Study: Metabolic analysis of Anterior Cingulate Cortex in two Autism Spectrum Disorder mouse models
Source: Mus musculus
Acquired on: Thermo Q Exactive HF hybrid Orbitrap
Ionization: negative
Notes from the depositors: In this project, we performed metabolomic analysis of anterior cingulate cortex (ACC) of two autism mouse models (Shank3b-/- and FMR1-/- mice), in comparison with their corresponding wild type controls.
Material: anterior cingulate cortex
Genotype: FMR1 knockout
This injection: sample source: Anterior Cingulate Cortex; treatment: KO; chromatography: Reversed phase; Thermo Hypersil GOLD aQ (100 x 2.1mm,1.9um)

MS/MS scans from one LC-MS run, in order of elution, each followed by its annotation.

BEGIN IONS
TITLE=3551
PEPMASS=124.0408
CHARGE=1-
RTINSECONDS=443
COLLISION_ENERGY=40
66.035 61 C4H4N- (loss of C2H2O2)
94.030 100 C5H4NO- (loss of CH2O)
96.046 28 C5H6NO- (loss of CO)
124.041 58 C6H6NO2- (precursor)
END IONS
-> Likely formula C6H7NO2 ([M-H]-, ion C6H6NO2-). Class: Organooxygen compounds. (p = 1.00).
Candidates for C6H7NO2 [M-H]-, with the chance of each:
- 5-(hydroxymethyl)-1H-pyrrole-2-carbaldehyde, O=Cc1ccc(CO)[nH]1, p=24%
- 4-(hydroxymethyl)-1H-pyrrole-2-carbaldehyde, O=Cc1cc(CO)c[nH]1, p=13%
- 3-(hydroxymethyl)-1H-pyrrole-2-carbaldehyde, O=Cc1[nH]ccc1CO, p=9%
- other, p=54%

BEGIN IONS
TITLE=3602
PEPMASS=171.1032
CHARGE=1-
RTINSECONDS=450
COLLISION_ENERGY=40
54.069 3
55.078 3
127.113 12 C8H15O- (loss of CO2)
149.128 4
171.103 100 C9H15O3- (precursor)
END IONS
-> The ion is C9H15O3-. (p = 0.97)

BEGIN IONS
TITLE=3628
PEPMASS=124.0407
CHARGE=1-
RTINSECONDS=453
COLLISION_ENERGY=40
66.035 40 C4H4N- (loss of C2H2O2)
81.918 22
94.030 100 C5H4NO- (loss of CH2O)
96.046 30 C5H6NO- (loss of CO)
124.040 97 C6H6NO2- (precursor)
END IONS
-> Likely formula C6H7NO2 ([M-H]-, ion C6H6NO2-). Class: Organooxygen compounds. (p = 0.99).
Candidates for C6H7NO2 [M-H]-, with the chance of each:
- 5-(hydroxymethyl)-1H-pyrrole-2-carbaldehyde, O=Cc1ccc(CO)[nH]1, p=24%
- 4-(hydroxymethyl)-1H-pyrrole-2-carbaldehyde, O=Cc1cc(CO)c[nH]1, p=13%
- 3-(hydroxymethyl)-1H-pyrrole-2-carbaldehyde, O=Cc1[nH]ccc1CO, p=9%
- other, p=54%

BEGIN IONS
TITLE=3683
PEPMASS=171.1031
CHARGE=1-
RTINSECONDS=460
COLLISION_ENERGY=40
60.019 3
125.098 5 C8H13O- (loss of CH2O2)
127.113 11 C8H15O- (loss of CO2)
140.900 3
171.103 100 C9H15O3- (precursor)
END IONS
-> The ion is C9H15O3-. (p = 0.99)

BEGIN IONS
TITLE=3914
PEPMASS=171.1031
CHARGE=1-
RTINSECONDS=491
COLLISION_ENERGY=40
73.904 3
99.926 3
125.098 5 C8H13O- (loss of CH2O2)
127.114 4 C8H15O- (loss of CO2)
171.103 100 C9H15O3- (precursor)
END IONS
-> The ion is C9H15O3-. (p = 0.99)

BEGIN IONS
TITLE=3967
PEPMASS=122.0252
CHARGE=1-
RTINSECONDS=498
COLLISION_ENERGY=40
66.035 45 C4H4N- (loss of C2O2)
94.030 93 C5H4NO- (loss of CO)
122.025 100 C6H4NO2- (precursor)
END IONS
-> Likely formula C6H5NO2 ([M-H]-, ion C6H4NO2-). (p = 0.99).
Candidates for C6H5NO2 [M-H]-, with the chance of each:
- 1H-pyrrole-2,5-dicarbaldehyde, O=Cc1ccc(C=O)[nH]1, p=8%
- 1H-pyrrole-2,4-dicarbaldehyde, O=Cc1c[nH]c(C=O)c1, p=5%
- other, p=87%

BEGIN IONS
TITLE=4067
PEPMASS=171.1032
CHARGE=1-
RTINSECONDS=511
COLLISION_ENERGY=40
50.056 2
127.113 7 C8H15O- (loss of CO2)
153.093 3 C9H13O2- (loss of H2O)
171.103 100 C9H15O3- (precursor)
END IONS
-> The ion is C9H15O3-. (p = 0.99)

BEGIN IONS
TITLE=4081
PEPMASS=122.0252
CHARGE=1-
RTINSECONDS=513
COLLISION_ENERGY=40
60.052 8
66.035 43 C4H4N- (loss of C2O2)
94.030 100 C5H4NO- (loss of CO)
122.025 100 C6H4NO2- (precursor)
END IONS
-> Likely formula C6H5NO2 ([M-H]-, ion C6H4NO2-). (p = 0.91)

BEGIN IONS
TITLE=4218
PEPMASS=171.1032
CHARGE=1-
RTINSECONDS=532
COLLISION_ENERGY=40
59.014 5 C2H3O2-
99.082 4 C6H11O- (loss of C3H4O2)
127.113 6 C8H15O- (loss of CO2)
140.900 5
171.103 100 C9H15O3- (precursor)
END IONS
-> The ion is C9H15O3-. (p = 0.98)

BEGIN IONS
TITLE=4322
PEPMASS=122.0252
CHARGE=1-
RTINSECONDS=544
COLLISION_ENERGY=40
66.035 31 C4H4N- (loss of C2O2)
94.030 100 C5H4NO- (loss of CO)
122.025 83 C6H4NO2- (precursor)
END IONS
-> Likely formula C6H5NO2 ([M-H]-, ion C6H4NO2-). (p = 0.99).
Candidates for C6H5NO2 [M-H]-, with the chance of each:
- 1H-pyrrole-2,5-dicarbaldehyde, O=Cc1ccc(C=O)[nH]1, p=8%
- 1H-pyrrole-2,4-dicarbaldehyde, O=Cc1c[nH]c(C=O)c1, p=5%
- other, p=87%

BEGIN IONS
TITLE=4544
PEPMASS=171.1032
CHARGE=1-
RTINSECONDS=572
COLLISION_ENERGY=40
99.082 4 C6H11O- (loss of C3H4O2)
103.975 4
105.045 4
105.961 4
127.113 12 C8H15O- (loss of CO2)
171.103 100 C9H15O3- (precursor)
END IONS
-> The ion is C9H15O3-. (p = 0.98)

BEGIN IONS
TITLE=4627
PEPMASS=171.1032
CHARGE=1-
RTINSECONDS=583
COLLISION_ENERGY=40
71.050 11 C4H7O-
127.113 26 C8H15O- (loss of CO2)
140.901 4
153.093 5 C9H13O2- (loss of H2O)
171.103 100 C9H15O3- (precursor)
END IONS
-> The ion is C9H15O3-. Class: Fatty Acyls. (p = 1.00)

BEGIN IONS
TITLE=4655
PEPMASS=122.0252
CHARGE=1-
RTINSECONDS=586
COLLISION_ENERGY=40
64.003 9
65.975 10
66.035 34 C4H4N- (loss of C2O2)
94.030 100 C5H4NO- (loss of CO)
122.025 79 C6H4NO2- (precursor)
END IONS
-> Likely formula C6H5NO2 ([M-H]-, ion C6H4NO2-). (p = 0.91).
Candidates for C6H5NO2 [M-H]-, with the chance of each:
- 3-Hydroxyisonicotinaldehyde, O=Cc1ccncc1O, p=8%
- 4-oxo-1H-pyridine-2-carbaldehyde, O=Cc1cc(=O)cc[nH]1, p=5%
- 1-ethenylpyrrole-2,3-dione, C=CN1C=CC(=O)C1=O, p=3%
- other, p=84%

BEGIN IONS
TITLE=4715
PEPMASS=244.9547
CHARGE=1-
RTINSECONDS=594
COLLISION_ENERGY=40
142.925 100 C3BrN2-
143.926 6
170.938 3
244.956 43 C5H5BrF3N2O- (precursor)
END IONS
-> Formula only (level 4): C5H6BrF3N2O, [M-H]-.

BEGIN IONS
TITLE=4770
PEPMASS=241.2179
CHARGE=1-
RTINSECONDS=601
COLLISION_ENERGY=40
59.014 100 C2H3O2-
140.931 22
141.929 27
172.946 17
241.218 69 C15H29O2- (precursor)
END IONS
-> Likely formula C15H30O2 ([M-H]-, ion C15H29O2-). Class: Fatty Acyls. (p = 0.98).
Candidates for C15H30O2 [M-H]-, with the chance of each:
- Methyl tetradecanoate, CCCCCCCCCCCCCC(=O)OC, p=21%
- Tridecyl acetate, CCCCCCCCCCCCCOC(C)=O, p=4%
- 10-methyldodecyl acetate, CCC(C)CCCCCCCCCOC(C)=O, p=3%
- other, p=72%

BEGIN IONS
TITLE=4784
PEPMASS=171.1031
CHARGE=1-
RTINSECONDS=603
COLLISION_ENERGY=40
89.102 5
127.113 14 C8H15O- (loss of CO2)
140.900 5
171.103 100 C9H15O3- (precursor)
END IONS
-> The ion is C9H15O3-. (p = 0.98)

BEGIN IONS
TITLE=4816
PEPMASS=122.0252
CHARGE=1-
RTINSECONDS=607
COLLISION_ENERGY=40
61.889 10
66.035 39 C4H4N- (loss of C2O2)
94.030 98 C5H4NO- (loss of CO)
122.025 100 C6H4NO2- (precursor)
END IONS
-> Likely formula C6H5NO2 ([M-H]-, ion C6H4NO2-). (p = 0.92).
Candidates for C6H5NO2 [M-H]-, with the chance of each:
- 1-ethenylpyrrole-2,3-dione, C=CN1C=CC(=O)C1=O, p=7%
- 3H-pyrrole-2,4-dicarbaldehyde, O=CC1=CN=C(C=O)C1, p=4%
- 5-hydroxypyridine-2-carbaldehyde, O=Cc1ccc(O)cn1, p=3%
- other, p=86%

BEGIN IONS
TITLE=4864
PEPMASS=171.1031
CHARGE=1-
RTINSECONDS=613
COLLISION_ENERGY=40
61.929 4
106.063 5
127.114 9 C8H15O- (loss of CO2)
140.900 4
171.103 100 C9H15O3- (precursor)
END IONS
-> The ion is C9H15O3-. (p = 0.96)
